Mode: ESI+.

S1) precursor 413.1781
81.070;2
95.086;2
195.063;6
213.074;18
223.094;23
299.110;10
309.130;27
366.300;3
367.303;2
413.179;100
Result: Likely formula C18H30O9 ([M+Na]+, ion C18H30NaO9+). Likely class: Carboxylic acids and derivatives. Estimated probability 0.98. It comes off at 10.3 min.
Structure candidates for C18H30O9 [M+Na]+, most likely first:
16% CCOC(=O)CC(C)OC(=O)CC(C)OC(=O)CC(C)OC(=O)CC(C)O (in silico)
84% not listed
Assigned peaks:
413.179 = C18H30NaO9+ precursor
309.130 = C14H22NaO6+
299.110 = C12H20NaO7+
223.094 = C10H16NaO4+
213.074 = C8H14NaO5+
195.063 = C8H12NaO4+
95.086 = C7H11+
81.070 = C6H9+

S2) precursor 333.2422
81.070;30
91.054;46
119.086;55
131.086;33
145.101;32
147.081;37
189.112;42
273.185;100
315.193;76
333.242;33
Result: The ion is C21H33O3+. Estimated probability 1.00. It comes off at 12.3 min.
Assigned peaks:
333.242 = C21H33O3+ precursor
273.185 = C18H25O2+ loss of C3H8O
147.081 = C10H11O+
145.101 = C11H13+
131.086 = C10H11+
119.086 = C9H11+
91.054 = C7H7+
81.070 = C6H9+

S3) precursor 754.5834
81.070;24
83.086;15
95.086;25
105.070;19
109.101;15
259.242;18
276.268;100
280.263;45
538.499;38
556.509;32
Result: Likely formula C43H79NO9 ([M+H]+, ion C43H80NO9+). Estimated probability 0.92. It comes off at 11.3 min.
Assigned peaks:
556.509 = C37H66NO2+
280.263 = C18H34NO+
276.268 = C19H34N+
259.242 = C19H31+
109.101 = C8H13+
105.070 = C8H9+
95.086 = C7H11+
83.086 = C6H11+
81.070 = C6H9+

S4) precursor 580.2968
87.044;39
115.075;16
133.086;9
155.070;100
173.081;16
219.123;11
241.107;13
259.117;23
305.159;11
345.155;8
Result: Likely formula C26H42O13 ([M+NH4]+, ion C26H46NO13+). Likely class: Carboxylic acids and derivatives. Estimated probability 0.99. It comes off at 11.1 min.
Structure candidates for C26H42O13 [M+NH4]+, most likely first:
20% CCOC(=O)CC(C)OC(=O)CC(C)OC(=O)CC(C)OC(=O)CC(C)OC(=O)CC(C)OC(=O)CC(C)O (in silico)
80% not listed
Assigned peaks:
345.155 = C16H25O8+
305.159 = C14H25O7+
259.117 = C12H19O6+
241.107 = C12H17O5+
219.123 = C10H19O5+
173.081 = C8H13O4+
155.070 = C8H11O3+
133.086 = C6H13O3+
115.075 = C6H11O2+
87.044 = C4H7O2+

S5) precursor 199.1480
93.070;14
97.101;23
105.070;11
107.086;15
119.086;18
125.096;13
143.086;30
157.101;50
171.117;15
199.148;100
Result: The ion is C15H19+. Estimated probability 1.00. It comes off at 11.2 min.
Assigned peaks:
199.148 = C15H19+ precursor
171.117 = C13H15+ loss of C2H4
157.101 = C12H13+ loss of C3H6
143.086 = C11H11+ loss of C4H8
119.086 = C9H11+ loss of C6H8
107.086 = C8H11+ loss of C7H8
105.070 = C8H9+ loss of C7H10
97.101 = C7H13+
93.070 = C7H9+

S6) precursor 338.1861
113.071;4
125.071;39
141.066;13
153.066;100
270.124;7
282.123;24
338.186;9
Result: Likely formula C20H23N3O2 ([M+H]+, ion C20H24N3O2+). Estimated probability 0.79. It comes off at 12.3 min.
Structure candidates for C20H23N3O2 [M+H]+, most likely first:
50% Astepyrazinol A, COc1nc(C)c(=O)[nH]c1Cc1c[nH]c2c(CC=C(C)C)cccc12
50% not listed
Assigned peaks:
338.186 = C20H24N3O2+ precursor
282.123 = C16H16N3O2+ loss of C4H8
270.124 = C15H16N3O2+ loss of C5H8
153.066 = C7H9N2O2+
141.066 = C6H9N2O2+
125.071 = C6H9N2O+

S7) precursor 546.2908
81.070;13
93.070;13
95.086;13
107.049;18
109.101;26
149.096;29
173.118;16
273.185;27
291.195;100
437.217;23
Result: Likely formula C26H40O11 ([M+NH4]+, ion C26H44NO11+). Estimated probability 0.97. It comes off at 10.8 min.
Assigned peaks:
437.217 = C23H33O8+
291.195 = C18H27O3+
273.185 = C18H25O2+
173.118 = C9H17O3+
149.096 = C10H13O+
109.101 = C8H13+
107.049 = C7H7O+
95.086 = C7H11+
93.070 = C7H9+
81.070 = C6H9+

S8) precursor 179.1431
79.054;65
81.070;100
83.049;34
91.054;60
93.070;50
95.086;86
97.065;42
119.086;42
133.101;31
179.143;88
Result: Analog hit: Perillaldehyde | C=C(C)C1CC=C(C=O)CC1 | [M+H]+ | delta +28.0313 | +C2H4. Formula C12H18O, [M+H]+. Treat the relationship as a lead only. It comes off at 12.5 min.
Assigned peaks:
179.143 = C12H19O+ precursor
133.101 = C10H13+ loss of C2H6O
119.086 = C9H11+ loss of C3H8O
97.065 = C6H9O+ loss of C6H10
95.086 = C7H11+ loss of C5H8O
93.070 = C7H9+ loss of C5H10O
91.054 = C7H7+ loss of C5H12O
83.049 = C5H7O+ loss of C7H12
81.070 = C6H9+ loss of C6H10O
79.054 = C6H7+

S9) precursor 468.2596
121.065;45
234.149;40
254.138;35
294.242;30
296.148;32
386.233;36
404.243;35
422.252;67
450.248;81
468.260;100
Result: The ion is C24H38NO8+. Estimated probability 0.99. It comes off at 10.1 min.
Assigned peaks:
468.260 = C24H38NO8+ precursor
450.248 = C24H36NO7+ loss of H2O
422.252 = C23H36NO6+ loss of CH2O2
404.243 = C23H34NO5+ loss of CH2O2 + H2O
386.233 = C23H32NO4+ loss of CH6O4
296.148 = C15H22NO5+
294.242 = C18H32NO2+
254.138 = C13H20NO4+
234.149 = C14H20NO2+
121.065 = C8H9O+

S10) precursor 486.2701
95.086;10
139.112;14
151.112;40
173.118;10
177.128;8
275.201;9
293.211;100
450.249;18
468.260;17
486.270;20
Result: The ion is C24H40NO9+. Estimated probability 0.92. It comes off at 10.2 min.
Assigned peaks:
486.270 = C24H40NO9+ precursor
468.260 = C24H38NO8+ loss of H2O
450.249 = C24H36NO7+ loss of 2 H2O
293.211 = C18H29O3+
275.201 = C18H27O2+
177.128 = C12H17O+
173.118 = C9H17O3+
151.112 = C10H15O+
139.112 = C9H15O+
95.086 = C7H11+

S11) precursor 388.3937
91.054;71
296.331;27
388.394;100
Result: N-Benzyldimethylstearyl ammonium, CCCCCCCCCCCCCCCCCC[N+](C)(C)Cc1ccccc1 or a close isomer (C27H50N, [M]+). Estimated probability 0.97. It comes off at 11.9 min.
Structure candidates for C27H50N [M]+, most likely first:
97% N-Benzyldimethylstearyl ammonium, CCCCCCCCCCCCCCCCCC[N+](C)(C)Cc1ccccc1
3% not listed
Assigned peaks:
388.394 = C27H50N+ precursor
296.331 = C20H42N+ loss of C7H8
91.054 = C7H7+

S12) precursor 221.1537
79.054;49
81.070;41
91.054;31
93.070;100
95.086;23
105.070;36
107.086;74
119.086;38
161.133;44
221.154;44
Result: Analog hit: Walleminone | C=C1CC(O)C(O)C(C)C(=O)CC2C1CC2(C)C | [M+H-H2O]+ | delta -14.0157 | -CH2. Ion formula C14H21O2+. The link is tentative. It comes off at 10.3 min.
Assigned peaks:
221.154 = C14H21O2+ precursor
161.133 = C12H17+ loss of C2H4O2
119.086 = C9H11+
107.086 = C8H11+
105.070 = C8H9+
95.086 = C7H11+
93.070 = C7H9+
91.054 = C7H7+
81.070 = C6H9+
79.054 = C6H7+

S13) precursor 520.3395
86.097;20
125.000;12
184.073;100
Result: Likely formula C26H50NO7P ([M+H]+, ion C26H51NO7P+). Estimated probability 0.92. It comes off at 12.0 min.
Assigned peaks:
184.073 = C5H15NO4P+
125.000 = C2H6O4P+
86.097 = C5H12N+

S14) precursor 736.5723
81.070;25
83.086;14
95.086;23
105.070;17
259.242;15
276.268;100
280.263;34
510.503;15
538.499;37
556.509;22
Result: Likely formula C43H77NO8 ([M+H]+, ion C43H78NO8+). Estimated probability 0.93. It comes off at 10.7 min.
Assigned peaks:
556.509 = C37H66NO2+
538.499 = C37H64NO+
510.503 = C36H64N+
280.263 = C18H34NO+
276.268 = C19H34N+
259.242 = C19H31+
105.070 = C8H9+
95.086 = C7H11+
83.086 = C6H11+
81.070 = C6H9+

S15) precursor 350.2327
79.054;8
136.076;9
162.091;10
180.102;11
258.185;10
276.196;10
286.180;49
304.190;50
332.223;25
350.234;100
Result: The ion is C20H32NO4+. Estimated probability 1.00. It comes off at 10.3 min.
Assigned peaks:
350.234 = C20H32NO4+ precursor
332.223 = C20H30NO3+ loss of H2O
304.190 = C18H26NO3+ loss of C2H6O
286.180 = C18H24NO2+ loss of C2H8O2
276.196 = C17H26NO2+ loss of C3H6O2
258.185 = C17H24NO+ loss of C3H8O3
180.102 = C10H14NO2+
162.091 = C10H12NO+
136.076 = C8H10NO+
79.054 = C6H7+

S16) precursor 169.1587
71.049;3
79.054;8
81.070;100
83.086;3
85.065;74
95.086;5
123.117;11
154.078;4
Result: Likely formula C11H20O ([M+H]+, ion C11H21O+). Estimated probability 0.81. It comes off at 11.0 min.
Assigned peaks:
123.117 = C9H15+ loss of C2H6O
95.086 = C7H11+ loss of C4H10O
85.065 = C5H9O+ loss of C6H12
81.070 = C6H9+ loss of C5H12O
79.054 = C6H7+ loss of C5H14O

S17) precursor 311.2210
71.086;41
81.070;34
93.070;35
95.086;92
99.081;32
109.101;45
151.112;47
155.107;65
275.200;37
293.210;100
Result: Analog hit: FA 18:3;O | [M+H]+ | delta +15.9949 | +O. That gives C18H30O4 ([M+H]+). Treat the relationship as a lead only. It comes off at 11.1 min.
Assigned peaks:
293.210 = C18H29O3+ loss of H2O
275.200 = C18H27O2+ loss of 2 H2O
151.112 = C10H15O+
109.101 = C8H13+
99.081 = C6H11O+
95.086 = C7H11+
93.070 = C7H9+
81.070 = C6H9+
71.086 = C5H11+

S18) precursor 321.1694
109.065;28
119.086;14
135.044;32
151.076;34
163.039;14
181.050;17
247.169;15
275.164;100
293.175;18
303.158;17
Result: The ion is C18H25O5+. Estimated probability 0.98. It comes off at 10.2 min.
Assigned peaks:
303.158 = C18H23O4+ loss of H2O
293.175 = C17H25O4+ loss of CO
275.164 = C17H23O3+ loss of CH2O2
247.169 = C16H23O2+ loss of C2H2O3
181.050 = C9H9O4+
163.039 = C9H7O3+
151.076 = C9H11O2+
135.044 = C8H7O2+
119.086 = C9H11+
109.065 = C7H9O+

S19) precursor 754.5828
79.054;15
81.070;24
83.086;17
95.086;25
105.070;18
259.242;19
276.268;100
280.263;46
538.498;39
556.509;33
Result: Likely formula C43H79NO9 ([M+H]+, ion C43H80NO9+). Estimated probability 0.92. It comes off at 12.1 min.
Assigned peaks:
556.509 = C37H66NO2+
280.263 = C18H34NO+
276.268 = C19H34N+
259.242 = C19H31+
105.070 = C8H9+
95.086 = C7H11+
83.086 = C6H11+
81.070 = C6H9+
79.054 = C6H7+

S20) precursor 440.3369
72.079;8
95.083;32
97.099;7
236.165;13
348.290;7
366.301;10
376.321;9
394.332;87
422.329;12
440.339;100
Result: The ion is C25H46NO5+. Estimated probability 0.97. It comes off at 11.6 min.
Assigned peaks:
440.339 = C25H46NO5+ precursor
394.332 = C24H44NO3+ loss of CH2O2
376.321 = C24H42NO2+ loss of CH2O2 + H2O
366.301 = C22H40NO3+ loss of C3H6O2
348.290 = C22H38NO2+ loss of C3H8O3
236.165 = C14H22NO2+

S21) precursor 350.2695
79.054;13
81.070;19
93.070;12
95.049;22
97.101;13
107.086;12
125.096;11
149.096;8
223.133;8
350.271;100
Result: The ion is C21H36NO3+. Estimated probability 1.00. It comes off at 12.6 min.
Assigned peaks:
350.271 = C21H36NO3+ precursor
223.133 = C13H19O3+
149.096 = C10H13O+
125.096 = C8H13O+
107.086 = C8H11+
97.101 = C7H13+
95.049 = C6H7O+
93.070 = C7H9+
81.070 = C6H9+
79.054 = C6H7+

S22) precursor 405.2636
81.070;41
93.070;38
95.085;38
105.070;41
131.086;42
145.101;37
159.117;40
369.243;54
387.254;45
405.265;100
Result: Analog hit: cholic acid | CC(CCC(=O)O)C1CCC2C3C(O)CC4CC(O)CCC4(C)C3CC(O)C12C | [M+H-H2O]+ | delta +13.9793 | +O -H2. That gives C24H37O5+. Suggests CH2 oxidized to a carbonyl. The scaffold is a hypothesis. It comes off at 12.0 min.
Assigned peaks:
405.265 = C24H37O5+ precursor
387.254 = C24H35O4+ loss of H2O
369.243 = C24H33O3+ loss of 2 H2O
159.117 = C12H15+
145.101 = C11H13+
131.086 = C10H11+
105.070 = C8H9+
95.085 = C7H11+
93.070 = C7H9+
81.070 = C6H9+

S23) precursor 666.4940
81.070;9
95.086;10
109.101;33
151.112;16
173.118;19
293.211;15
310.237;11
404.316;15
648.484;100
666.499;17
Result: Best ion formula, uncertain: C38H68NO8+. Estimated probability 0.89. It comes off at 10.2 min.
Assigned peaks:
666.499 = C38H68NO8+ precursor
648.484 = C38H66NO7+ loss of H2O
404.316 = C25H42NO3+
310.237 = C18H32NO3+
293.211 = C18H29O3+
173.118 = C9H17O3+
151.112 = C10H15O+
109.101 = C8H13+
95.086 = C7H11+
81.070 = C6H9+

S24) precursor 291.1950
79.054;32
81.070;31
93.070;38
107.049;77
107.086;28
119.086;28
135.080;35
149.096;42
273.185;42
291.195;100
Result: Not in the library, but it fragments like FA 18:4;O offset by -2.0157 = -H2. Formula C18H26O3, [M+H]+. The scaffold is a hypothesis. It comes off at 12.0 min.
Assigned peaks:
291.195 = C18H27O3+ precursor
273.185 = C18H25O2+ loss of H2O
149.096 = C10H13O+
135.080 = C9H11O+
119.086 = C9H11+
107.086 = C8H11+
107.049 = C7H7O+
93.070 = C7H9+
81.070 = C6H9+
79.054 = C6H7+

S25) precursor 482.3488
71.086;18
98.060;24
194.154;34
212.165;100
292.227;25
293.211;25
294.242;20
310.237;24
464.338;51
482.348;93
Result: Level 4: C27H47NO6 | [M+H]+. It comes off at 11.6 min.
Assigned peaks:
482.348 = C27H48NO6+ precursor
464.338 = C27H46NO5+ loss of H2O
310.237 = C18H32NO3+
294.242 = C18H32NO2+
293.211 = C18H29O3+
292.227 = C18H30NO2+
212.165 = C12H22NO2+
194.154 = C12H20NO+
98.060 = C5H8NO+
71.086 = C5H11+

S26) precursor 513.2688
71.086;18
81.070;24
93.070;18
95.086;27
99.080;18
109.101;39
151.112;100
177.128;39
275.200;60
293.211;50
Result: The ion is C26H41O10+. Estimated probability 0.92. It comes off at 11.1 min.
Assigned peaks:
293.211 = C18H29O3+
275.200 = C18H27O2+
177.128 = C12H17O+
151.112 = C10H15O+
109.101 = C8H13+
99.080 = C6H11O+
95.086 = C7H11+
93.070 = C7H9+
81.070 = C6H9+
71.086 = C5H11+

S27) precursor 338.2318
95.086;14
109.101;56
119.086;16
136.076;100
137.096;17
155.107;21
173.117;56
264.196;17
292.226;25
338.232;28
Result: Likely formula C19H31NO4 ([M+H]+, ion C19H32NO4+). Estimated probability 0.84. It comes off at 11.4 min.
Assigned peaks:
338.232 = C19H32NO4+ precursor
292.226 = C18H30NO2+ loss of CH2O2
264.196 = C16H26NO2+ loss of C3H6O2
173.117 = C9H17O3+
155.107 = C9H15O2+
137.096 = C9H13O+
136.076 = C8H10NO+
119.086 = C9H11+
109.101 = C8H13+
95.086 = C7H11+

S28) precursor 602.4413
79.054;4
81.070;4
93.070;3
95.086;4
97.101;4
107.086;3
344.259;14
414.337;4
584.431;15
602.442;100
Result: Best ion formula, uncertain: C36H60NO6+. Estimated probability 0.88. It comes off at 10.3 min.
Assigned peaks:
602.442 = C36H60NO6+ precursor
584.431 = C36H58NO5+ loss of H2O
414.337 = C27H44NO2+
344.259 = C22H34NO2+
107.086 = C8H11+
97.101 = C7H13+
95.086 = C7H11+
93.070 = C7H9+
81.070 = C6H9+
79.054 = C6H7+

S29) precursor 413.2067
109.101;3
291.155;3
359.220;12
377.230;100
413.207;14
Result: Likely formula C20H35ClO5 ([M+Na]+, ion C20H35ClNaO5+). Estimated probability 0.96. It comes off at 11.3 min.
Structure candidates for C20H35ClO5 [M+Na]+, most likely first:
13% CCCCC(O)C(O)C=CC1C(O)CC(Cl)C1CCCCCCC(=O)O (in silico)
5% CC(O)CCCC(O)C=CC1C(O)CC(Cl)C1CCCCCCC(=O)O
82% not listed
Assigned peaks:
413.207 = C20H35ClNaO5+ precursor
377.230 = C20H34NaO5+ loss of HCl

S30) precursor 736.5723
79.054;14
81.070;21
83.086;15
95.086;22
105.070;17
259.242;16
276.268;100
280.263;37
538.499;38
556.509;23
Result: Likely formula C43H77NO8 ([M+H]+, ion C43H78NO8+). Estimated probability 0.93. It comes off at 11.1 min.
Assigned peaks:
556.509 = C37H66NO2+
538.499 = C37H64NO+
280.263 = C18H34NO+
276.268 = C19H34N+
259.242 = C19H31+
105.070 = C8H9+
95.086 = C7H11+
83.086 = C6H11+
81.070 = C6H9+
79.054 = C6H7+

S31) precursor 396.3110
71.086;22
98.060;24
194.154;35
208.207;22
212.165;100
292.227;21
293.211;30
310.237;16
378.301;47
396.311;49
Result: The ion is C23H42NO4+. Estimated probability 0.98. It comes off at 12.2 min.
Assigned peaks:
396.311 = C23H42NO4+ precursor
378.301 = C23H40NO3+ loss of H2O
310.237 = C18H32NO3+ loss of C5H10O
293.211 = C18H29O3+
292.227 = C18H30NO2+
212.165 = C12H22NO2+
208.207 = C14H26N+
194.154 = C12H20NO+
98.060 = C5H8NO+
71.086 = C5H11+

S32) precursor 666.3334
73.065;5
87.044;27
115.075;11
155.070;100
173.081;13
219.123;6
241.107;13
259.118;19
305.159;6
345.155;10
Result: Likely formula C30H48O15 ([M+NH4]+, ion C30H52NO15+). Estimated probability 0.99. It comes off at 11.3 min.
Structure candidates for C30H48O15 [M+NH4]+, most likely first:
14% CCOC(=O)CC(C)OC(=O)CC(C)OC(=O)CC(C)OC(=O)CC(C)OC(=O)CC(C)OC(=O)CC(C)OC(=O)CC(C)O (in silico)
86% not listed
Assigned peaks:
345.155 = C16H25O8+
305.159 = C14H25O7+
259.118 = C12H19O6+
241.107 = C12H17O5+
219.123 = C10H19O5+
173.081 = C8H13O4+
155.070 = C8H11O3+
115.075 = C6H11O2+
87.044 = C4H7O2+
73.065 = C4H9O+

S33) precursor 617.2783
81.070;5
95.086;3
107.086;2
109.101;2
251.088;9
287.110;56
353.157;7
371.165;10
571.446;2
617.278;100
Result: Likely formula C27H46O14 ([M+Na]+, ion C27H46NaO14+). Estimated probability 0.95. It comes off at 10.5 min.
Assigned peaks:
617.278 = C27H46NaO14+ precursor
353.157 = C16H26NaO7+
287.110 = C11H20NaO7+
251.088 = C11H16NaO5+
95.086 = C7H11+
81.070 = C6H9+

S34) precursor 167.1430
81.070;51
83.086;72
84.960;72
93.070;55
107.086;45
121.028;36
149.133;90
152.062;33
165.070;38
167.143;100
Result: The ion is C11H19O+. Estimated probability 1.00. It comes off at 10.6 min.
Assigned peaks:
167.143 = C11H19O+ precursor
149.133 = C11H17+ loss of H2O
107.086 = C8H11+ loss of C3H8O
93.070 = C7H9+ loss of C4H10O
83.086 = C6H11+ loss of C5H8O
81.070 = C6H9+ loss of C5H10O

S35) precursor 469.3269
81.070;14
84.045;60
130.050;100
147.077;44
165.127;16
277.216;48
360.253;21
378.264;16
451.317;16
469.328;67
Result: Likely formula C25H44N2O6 ([M+H]+, ion C25H45N2O6+). Estimated probability 0.90. It comes off at 10.7 min.
Assigned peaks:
469.328 = C25H45N2O6+ precursor
451.317 = C25H43N2O5+ loss of H2O
378.264 = C22H36NO4+ loss of C3H9NO2
360.253 = C22H34NO3+
277.216 = C18H29O2+
165.127 = C11H17O+
147.077 = C5H11N2O3+
130.050 = C5H8NO3+
84.045 = C4H6NO+
81.070 = C6H9+

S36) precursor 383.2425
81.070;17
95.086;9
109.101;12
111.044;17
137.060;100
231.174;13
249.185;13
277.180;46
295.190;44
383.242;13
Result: The ion is C21H35O6+. Estimated probability 0.90. It comes off at 10.9 min.
Assigned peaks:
383.242 = C21H35O6+ precursor
295.190 = C17H27O4+ loss of C4H8O2
277.180 = C17H25O3+
249.185 = C16H25O2+
231.174 = C16H23O+
137.060 = C8H9O2+
111.044 = C6H7O2+
109.101 = C8H13+
95.086 = C7H11+
81.070 = C6H9+

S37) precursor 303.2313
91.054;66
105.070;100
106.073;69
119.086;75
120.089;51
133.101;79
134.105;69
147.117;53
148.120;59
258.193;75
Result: The ion is C20H31O2+. Estimated probability 1.00. It comes off at 12.6 min.
Assigned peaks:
147.117 = C11H15+
133.101 = C10H13+
119.086 = C9H11+
105.070 = C8H9+
91.054 = C7H7+

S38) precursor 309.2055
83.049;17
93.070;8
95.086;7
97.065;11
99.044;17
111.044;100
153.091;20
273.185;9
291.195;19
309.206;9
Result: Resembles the [M+H-H2O]+ spectrum of FA 18:3;O2 (m/z 293.2111); the precursor differs by +O. Ion formula C18H29O4+. The formula is firmer than the structure. It comes off at 10.2 min.
Assigned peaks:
309.206 = C18H29O4+ precursor
291.195 = C18H27O3+ loss of H2O
153.091 = C9H13O2+
111.044 = C6H7O2+
99.044 = C5H7O2+
97.065 = C6H9O+
95.086 = C7H11+
93.070 = C7H9+
83.049 = C5H7O+

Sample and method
Sample origin: Solanum lycopersicum
Instrument: Q Exactive
Material: Seedling
Extract: methanol-water (1:1)
Method: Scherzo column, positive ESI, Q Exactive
Time: 48h
Data set: Tomato Endophyte Positive Mode
